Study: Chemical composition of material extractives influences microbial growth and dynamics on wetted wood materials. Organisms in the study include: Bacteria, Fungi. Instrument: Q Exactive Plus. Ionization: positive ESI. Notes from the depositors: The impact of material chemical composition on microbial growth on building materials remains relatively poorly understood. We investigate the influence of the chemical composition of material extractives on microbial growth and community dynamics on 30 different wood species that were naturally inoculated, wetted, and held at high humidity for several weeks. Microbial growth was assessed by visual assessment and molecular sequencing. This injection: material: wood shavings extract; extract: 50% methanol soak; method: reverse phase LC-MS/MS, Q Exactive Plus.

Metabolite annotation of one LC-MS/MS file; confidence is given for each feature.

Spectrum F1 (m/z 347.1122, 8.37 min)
[[75.0259, 15] | [119.0492, 6] [C8H7O+] | [121.0646, 8] [C8H9O+] | [123.0442, 2] | [133.0651, 2] | [137.0595, 100] [C8H9O2+] | [138.0629, 10] | [147.0439, 13] [C9H7O2+] | [149.0595, 27] [C9H9O2+] | [150.0673, 8] | [151.0388, 5] [C8H7O3+] | [151.0751, 2] | [161.0591, 2] | [162.0678, 10] | [165.0540, 2] | [175.0759, 9] [C11H11O2+] | [177.0541, 2] | [181.0494, 6] [C9H9O4+] | [193.0493, 14] [C10H9O4+] | [205.0503, 2] | [213.0916, 3] | [241.0852, 3] | [279.0652, 2] | [285.0746, 3] | [286.2196, 6] | [297.0777, 3] | [299.0909, 43] [C17H15O5+ loss of CH4O2] | [300.0932, 5] | [304.2310, 2] | [311.0913, 9] [C18H15O5+ loss of 2 H2O] | [329.1007, 9] [C18H17O6+ loss of H2O]]
What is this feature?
Ion formula C18H19O7+; adduct and structure open. Confidence 1.00.
Candidates, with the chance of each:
- guaiacylglycerol-beta-vanillic acid ether, COc1cc(C(O)C(CO)Oc2ccc(C(=O)O)cc2OC)ccc1O as [M+H-H2O]+ (0.27)
- COc1cc(C2Oc3cc(C=O)cc(OC)c3OC2CO)ccc1O as [M+H]+ (0.05)
- COc1cc(C2Oc3c(OC)cc(C(=O)O)cc3C2CO)ccc1O as [M+H]+ (0.05)
- something else (0.63)

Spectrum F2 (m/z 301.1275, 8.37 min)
[[103.1106, 4] | [137.0598, 5] [C8H9O2+] | [151.0753, 44] [C9H11O2+] | [153.1032, 4] | [161.0598, 20] [C10H9O2+] | [161.9568, 3] | [163.0756, 6] [C10H11O2+] | [165.0923, 5] | [167.0705, 8] [C9H11O3+] | [168.0791, 4] | [177.0908, 10] [C11H13O2+] | [179.0705, 18] [C10H11O3+] | [193.0859, 67] [C11H13O3+] | [203.0710, 8] [C12H11O3+ loss of C2H10O4] | [205.0856, 5] [C12H13O3+ loss of C2H8O4] | [211.0964, 100] [C11H15O4+ loss of C3H6O3] | [212.1014, 8] | [213.0905, 5] | [221.0813, 19] [C12H13O4+ loss of C2H8O3] | [239.9727, 7] | [247.0959, 37] [C14H15O4+ loss of 3 H2O] | [248.1013, 5]]
Which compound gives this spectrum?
Likely formula C14H20O7 ([M+H]+, ion C14H21O7+). Confidence 0.93.

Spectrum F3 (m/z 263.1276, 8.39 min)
[[95.0490, 17] [C6H7O+] | [95.0854, 5] [C7H11+] | [97.0645, 5] [C6H9O+] | [123.0437, 26] [C7H7O2+] | [127.0387, 5] [C6H7O3+] | [131.0851, 33] [C10H11+] | [135.0803, 100] [C9H11O+] | [141.0697, 6] [C11H9+] | [144.0566, 5] | [147.0804, 6] [C10H11O+] | [155.0698, 37] [C8H11O3+] | [157.1010, 6] [C12H13+] | [159.0802, 44] [C11H11O+] | [159.1165, 7] [C12H15+] | [171.1169, 5] [C13H15+ loss of C2H4O4] | [173.0957, 9] [C12H13O+ loss of C3H6O3] | [182.0580, 6] | [183.0648, 40] [C9H11O4+ loss of C6H8] | [187.0753, 28] [C12H11O2+ loss of C3H8O2] | [187.1112, 38] [C13H15O+ loss of C2H4O3] | [199.1113, 30] [C14H15O+ loss of CH2O2 + H2O] | [202.0403, 6] | [203.1058, 31] [C13H15O2+ loss of C2H4O2] | [205.9879, 7] | [209.1527, 8] | [211.0437, 8] | [215.1062, 22] [C14H15O2+ loss of CH4O2] | [217.1219, 20] [C14H17O2+ loss of CH2O2] | [219.1016, 5] [C13H15O3+ loss of C2H4O] | [221.0815, 8] [C12H13O4+ loss of C3H6] | [223.9992, 21] | [227.1058, 14] [C15H15O2+ loss of 2 H2O] | [239.0229, 22] | [242.0090, 17] | [245.1170, 24] [C15H17O3+ loss of H2O] | [257.0327, 6]]
Identity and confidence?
Ion formula C15H19O4+; adduct and structure open. Confidence 1.00.

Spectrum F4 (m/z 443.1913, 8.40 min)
[[97.0646, 2] | [111.0438, 3] | [119.0852, 2] | [135.0802, 100] [C9H11O+] | [136.0835, 4] | [147.0804, 2] | [159.0802, 2] | [159.1168, 7] [C12H15+] | [171.1166, 4] | [173.0959, 10] [C12H13O+] | [185.0945, 3] | [187.1115, 45] [C13H15O+] | [188.1148, 3] | [189.1272, 4] [C13H17O+] | [199.1115, 15] [C14H15O+] | [203.1063, 19] [C13H15O2+] | [215.1063, 48] [C14H15O2+] | [216.1099, 3] | [217.1218, 14] [C14H17O2+] | [227.1064, 14] [C15H15O2+] | [233.1169, 23] [C14H17O3+] | [245.1169, 34] [C15H17O3+] | [246.1195, 3] | [263.1277, 6] [C15H19O4+]]
Best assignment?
Likely formula C21H30O10 ([M+H]+, ion C21H31O10+). Likely class: Prenol lipids. Confidence 0.99.
Candidates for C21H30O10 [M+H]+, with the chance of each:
- CC(C=CC1(O)C(C)=CC(=O)CC1(C)COC1OC(CO)C(O)C(O)C1O)=CC(=O)O (0.08)
- CC(C=CC1(O)C(COC2OC(CO)C(O)C(O)C2O)=CC(=O)CC1(C)C)=CC(=O)O (0.05)
- something else (0.87)

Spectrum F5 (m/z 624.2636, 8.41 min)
[[91.0539, 2] | [109.0646, 6] [C7H9O+] | [133.0282, 6] [C8H5O2+] | [137.0595, 41] [C8H9O2+] | [149.0593, 3] | [161.0594, 2] | [163.0389, 3] | [165.0544, 38] [C9H9O3+] | [167.0700, 5] [C9H11O3+] | [177.0540, 3] | [181.0858, 2] | [197.0806, 100] [C10H13O4+] | [198.0842, 4] | [209.0806, 4] | [235.0957, 3] | [319.1167, 15] [C17H19O6+] | [331.1169, 8] [C18H19O6+]]
Identity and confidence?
Likely formula C30H38O13 ([M+NH4]+, ion C30H42NO13+). Likely class: Dibenzylbutane lignans. Confidence 0.99.

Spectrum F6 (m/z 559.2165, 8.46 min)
[[73.0497, 4] | [107.0488, 6] [C7H7O+] | [109.0645, 20] [C7H9O+] | [119.0491, 6] [C8H7O+] | [133.0285, 12] [C8H5O2+] | [135.0436, 10] [C8H7O2+] | [137.0595, 100] [C8H9O2+] | [147.0434, 5] [C9H7O2+] | [151.9031, 5] | [163.0755, 37] [C10H11O2+] | [165.0546, 70] [C9H9O3+] | [165.9565, 5] | [167.0701, 35] [C9H11O3+] | [181.0491, 7] [C9H9O4+] | [186.9876, 5] | [189.0911, 29] [C12H13O2+] | [193.0858, 28] [C11H13O3+] | [197.0807, 93] [C10H13O4+] | [249.1132, 6] [C14H17O4+] | [331.1198, 7] | [351.2903, 5] | [416.1074, 7] | [418.0274, 7]]
What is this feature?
Ion formula C29H35O11+; adduct and structure open. Confidence 0.98.

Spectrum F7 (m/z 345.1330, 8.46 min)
[[69.0334, 3] | [73.0281, 3] | [75.0259, 8] | [77.0142, 2] | [103.0540, 4] [C8H7+] | [105.0699, 2] | [131.0493, 16] [C9H7O+] | [133.0645, 22] [C9H9O+] | [135.0802, 3] | [137.0595, 100] [C8H9O2+] | [138.0620, 3] | [145.0647, 3] | [151.0755, 5] [C9H11O2+] | [163.0749, 38] [C10H11O2+] | [164.0786, 3] | [167.0697, 3] | [186.9685, 5] | [187.0745, 5] [C12H11O2+] | [191.0696, 19] [C11H11O3+] | [193.0857, 3] | [249.1115, 17] [C14H17O4+ loss of C5H4O2] | [269.0114, 5] | [281.0104, 4] | [285.1130, 3] | [286.2211, 3] | [295.0980, 4] | [313.1061, 25] [C18H17O5+ loss of CH4O] | [314.1136, 5] | [333.2939, 3] | [345.1327, 5] [C19H21O6+ precursor]]
Best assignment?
Likely formula C19H20O6 ([M+H]+, ion C19H21O6+). Confidence 0.76.

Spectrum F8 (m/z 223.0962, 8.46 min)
[[95.0490, 10] [C6H7O+] | [113.9636, 3] | [123.0439, 11] [C7H7O2+] | [137.9638, 2] | [140.0463, 4] | [141.9586, 5] | [149.0231, 100] [C8H5O3+ loss of C4H10O] | [150.0264, 5] | [155.0700, 14] [C8H11O3+ loss of C4H4O] | [177.0546, 9] [C10H9O3+ loss of C2H6O] | [183.0648, 6] [C9H11O4+ loss of C3H4]]
What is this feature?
Likely formula C12H14O4 ([M+H]+, ion C12H15O4+). Confidence 0.99.
Candidates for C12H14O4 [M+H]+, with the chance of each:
- Diethyl phthalate, CCOC(=O)c1ccccc1C(=O)OCC (0.36)
- something else (0.64)

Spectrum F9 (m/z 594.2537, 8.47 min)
[[91.0540, 2] | [109.0647, 7] [C7H9O+] | [133.0283, 6] [C8H5O2+] | [135.0439, 3] | [137.0595, 42] [C8H9O2+] | [147.0439, 3] | [149.0594, 3] | [165.0544, 38] [C9H9O3+] | [167.0700, 11] [C9H11O3+] | [179.0700, 2] | [197.0806, 100] [C10H13O4+] | [198.0842, 5] | [331.1163, 4]]
Best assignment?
Likely formula C29H36O12 ([M+NH4]+, ion C29H40NO12+). Likely class: Dibenzylbutane lignans. Confidence 0.99.

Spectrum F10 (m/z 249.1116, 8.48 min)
[[117.0696, 1] | [118.0771, 4] | [128.0615, 3] | [129.0696, 10] [C10H9+] | [131.0852, 18] [C10H11+] | [133.0645, 3] [C9H9O+] | [133.1008, 2] [C10H13+] | [141.0696, 4] [C11H9+] | [143.0852, 6] [C11H11+] | [144.0563, 1] | [145.0643, 4] [C10H9O+] | [153.0695, 2] [C12H9+ loss of C2H8O4] | [157.0647, 8] [C11H9O+ loss of C3H8O3] | [159.0801, 39] [C11H11O+ loss of C3H6O3] | [160.0833, 3] | [161.0957, 27] [C11H13O+ loss of C3H4O3] | [162.0988, 1] | [170.0722, 1] | [171.0803, 6] [C12H11O+ loss of C2H6O3] | [173.0597, 2] [C11H9O2+ loss of C3H8O2] | [187.0751, 28] [C12H11O2+ loss of C2H6O2] | [189.0908, 16] [C12H13O2+ loss of C2H4O2] | [198.0669, 1] | [199.0751, 5] [C13H11O2+ loss of CH6O2] | [203.0694, 1] | [204.0778, 17] [C12H12O3+•] | [205.0837, 1] | [206.0939, 1] | [216.0781, 6] [C13H12O3+•] | [217.0842, 3] | [219.1011, 3] [C13H15O3+ loss of CH2O] | [221.0807, 1] | [221.1167, 7] [C13H17O3+ loss of CO] | [231.1010, 14] [C14H15O3+ loss of H2O] | [247.2108, 1] | [249.1115, 100] [C14H17O4+ precursor]]
What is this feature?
Ion formula C14H17O4+; adduct and structure open. Confidence 1.00. Co-elutes with F7, which gives this ion as a fragment: possibly formed in the source.

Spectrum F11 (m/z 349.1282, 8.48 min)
[[65.0385, 8] [C5H5+] | [91.9963, 2] | [93.0334, 15] [C6H5O+] | [111.0439, 15] [C6H7O2+] | [125.0595, 64] [C7H9O2+] | [137.0598, 16] [C8H9O2+] | [138.0629, 3] | [147.0435, 3] | [149.0598, 3] | [153.0544, 100] [C8H9O3+] | [154.0571, 2] | [161.0594, 2] | [163.0624, 2] | [163.0745, 14] [C10H11O2+] | [167.0697, 2] | [181.0496, 3] | [236.8097, 2] | [300.0976, 2]]
Best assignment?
Likely formula C18H20O7 ([M+H]+, ion C18H21O7+). Confidence 0.85.
Candidates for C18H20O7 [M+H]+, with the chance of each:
- COc1cc(C(O)C(CO)Oc2ccc(C=O)cc2OC)ccc1O (0.17)
- COc1cc(C2Oc3cc(CO)cc(OC)c3OC2CO)ccc1O (0.05)
- something else (0.78)

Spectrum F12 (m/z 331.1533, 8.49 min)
[[91.0541, 27] [C7H7+] | [95.0492, 5] [C6H7O+] | [98.9840, 16] | [109.0648, 4] [C7H9O+] | [119.0487, 11] [C8H7O+] | [121.0647, 5] [C8H9O+] | [137.0596, 96] [C8H9O2+] | [149.0233, 11] [C8H5O3+] | [149.0596, 40] [C9H9O2+] | [151.0752, 100] [C9H11O2+] | [154.0626, 12] [C8H10O3+•] | [157.0648, 11] [C11H9O+] | [161.0593, 17] [C10H9O2+] | [163.0753, 35] [C10H11O2+] | [165.0913, 4] | [167.0703, 6] [C9H11O3+] | [175.0753, 5] [C11H11O2+] | [179.0696, 4] | [181.0493, 13] [C9H9O4+] | [189.0906, 32] [C12H13O2+] | [195.0805, 15] [C14H11O+] | [211.0756, 4] | [213.0909, 5] [C14H13O2+] | [221.0600, 12] | [221.0965, 5] [C16H13O+] | [223.0746, 5] | [225.0750, 12] [C11H13O5+] | [225.0941, 17] | [227.1061, 58] [C15H15O2+] | [241.0852, 10] [C15H13O3+ loss of C4H10O2] | [253.0847, 30] [C16H13O3+ loss of C3H10O2] | [253.1219, 20] [C17H17O2+ loss of C2H6O3] | [255.1011, 30] [C16H15O3+ loss of C3H8O2] | [256.1054, 4] | [285.1111, 28] [C17H17O4+ loss of C2H6O] | [287.1280, 11] [C17H19O4+ loss of C2H4O]]
What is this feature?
Likely formula C19H22O5 ([M+H]+, ion C19H23O5+). Confidence 0.93.

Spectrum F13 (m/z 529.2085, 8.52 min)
[[79.0540, 9] [C6H7+] | [107.0489, 23] [C7H7O+] | [108.0765, 4] | [118.9858, 5] | [121.0649, 7] [C8H9O+] | [125.0587, 5] [C7H9O2+] | [133.9879, 4] | [135.0436, 56] [C8H7O2+] | [137.0596, 45] [C8H9O2+] | [149.0598, 48] [C9H9O2+] | [150.0531, 6] | [153.0541, 5] [C8H9O3+] | [163.0748, 45] [C10H11O2+] | [167.0701, 100] [C9H11O3+] | [183.0654, 12] [C9H11O4+] | [189.0909, 28] [C12H13O2+] | [207.1006, 8] [C12H15O3+] | [249.1128, 8] [C14H17O4+] | [278.9544, 6] | [301.1085, 9]]
Annotation?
Ion formula C28H33O10+; adduct and structure open. Confidence 0.94.

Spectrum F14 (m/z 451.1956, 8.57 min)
[[107.0488, 4] [C7H7O+] | [121.0646, 8] [C8H9O+] | [123.0439, 5] [C7H7O2+] | [137.0595, 25] [C8H9O2+] | [140.0469, 7] | [147.0438, 24] [C9H7O2+] | [147.0798, 4] [C10H11O+] | [149.0594, 14] [C9H9O2+] | [153.0543, 9] [C8H9O3+] | [155.0697, 27] [C8H11O3+] | [157.0645, 9] [C11H9O+] | [161.0602, 4] | [163.0752, 4] [C10H11O2+] | [167.0700, 72] [C9H11O3+] | [175.0751, 100] [C11H11O2+] | [176.0784, 4] | [179.0699, 4] | [181.0503, 4] | [181.0857, 63] [C10H13O3+] | [191.0691, 5] [C11H11O3+] | [193.0856, 17] [C11H13O3+] | [205.0859, 10] [C12H13O3+] | [251.1062, 4] | [269.0812, 8] | [271.0959, 14] [C16H15O4+] | [283.1300, 4] | [285.1116, 4] | [297.1125, 12] | [301.1068, 21] [C17H17O5+] | [303.1195, 6] | [315.1240, 4] [C18H19O5+] | [316.1293, 17] [C18H20O5+•] | [329.1377, 12] [C19H21O5+] | [345.1317, 5] [C19H21O6+] | [346.1412, 12] [C19H22O6+•] | [347.1457, 15]]
What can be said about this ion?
Likely formula C23H30O9 ([M+H]+, ion C23H31O9+). Confidence 0.91.

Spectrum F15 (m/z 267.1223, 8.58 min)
[[129.0697, 5] [C10H9+] | [131.0853, 10] [C10H11+] | [141.0696, 2] | [143.0854, 3] | [145.0647, 3] | [157.0646, 4] [C11H9O+] | [159.0802, 26] [C11H11O+] | [161.0958, 7] [C11H13O+] | [171.0800, 4] | [187.0750, 19] [C12H11O2+ loss of C2H8O3] | [189.0907, 12] [C12H13O2+ loss of C2H6O3] | [199.0749, 4] | [204.0778, 11] [C12H12O3+•] | [216.0775, 3] | [219.1009, 6] [C13H15O3+ loss of CH4O2] | [221.1168, 6] [C13H17O3+ loss of CH2O2] | [231.1011, 10] [C14H15O3+ loss of 2 H2O] | [249.1116, 100] [C14H17O4+ loss of H2O] | [250.1149, 8]]
Annotation?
Likely formula C14H18O5 ([M+H]+, ion C14H19O5+). Confidence 0.94.

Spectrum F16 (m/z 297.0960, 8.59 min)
[[52.9695, 3] | [107.0489, 15] [C7H7O+] | [143.0674, 4] | [145.0643, 9] [C10H9O+] | [149.0234, 8] [C8H5O3+] | [167.0703, 48] [C9H11O3+] | [175.0746, 4] [C11H11O2+] | [181.0490, 50] [C9H9O4+] | [181.0852, 31] [C10H13O3+] | [192.7779, 3] | [201.0550, 7] [C12H9O3+ loss of C2H8O4] | [205.0860, 18] [C12H13O3+ loss of C2H4O4] | [233.0804, 100] [C13H13O4+ loss of CH2O2 + H2O] | [234.0835, 7] | [249.0755, 5] [C13H13O5+ loss of CH4O2] | [275.0020, 5] | [279.0842, 4]]
Annotation?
Ion formula C14H17O7+; adduct and structure open. Confidence 0.99.

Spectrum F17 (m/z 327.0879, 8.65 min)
[[74.9962, 3] | [98.0380, 3] | [98.9840, 53] | [123.0438, 14] [C7H7O2+] | [137.0596, 19] [C8H9O2+] | [147.0438, 16] [C9H7O2+] | [175.0388, 100] [C10H7O3+] | [176.0423, 6] | [177.0546, 23] [C10H9O3+] | [189.0546, 26] [C11H9O3+] | [195.0287, 12] [C9H7O5+] | [205.0487, 28] [C11H9O4+] | [217.0494, 14] [C12H9O4+] | [277.0862, 6] | [296.6772, 4] | [309.0753, 7] [C18H13O5+ loss of H2O]]
What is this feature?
Ion formula C18H15O6+; adduct and structure open. Confidence 1.00.

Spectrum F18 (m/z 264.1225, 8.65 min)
[[55.0179, 5] [C3H3O+] | [56.9346, 4] | [70.0652, 5] [C4H8N+] | [86.0599, 44] [C4H8NO+] | [98.0599, 62] [C5H8NO+] | [119.0487, 10] [C8H7O+] | [140.0706, 47] [C7H10NO2+] | [145.0647, 20] [C10H9O+] | [147.0438, 54] [C9H7O2+] | [148.0472, 5] | [173.0598, 22] [C11H9O2+ loss of C3H9NO2] | [177.0911, 8] [C11H13O2+ loss of C3H5NO2] | [179.0702, 100] [C10H11O3+ loss of C4H7NO] | [190.0621, 5] | [203.0718, 6] | [205.0866, 17] [C12H13O3+ loss of C2H5NO] | [217.0865, 12] [C13H13O3+ loss of CH5NO] | [222.9844, 5] | [235.0936, 6]]
What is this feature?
Ion formula C14H18NO4+; adduct and structure open. Confidence 1.00.
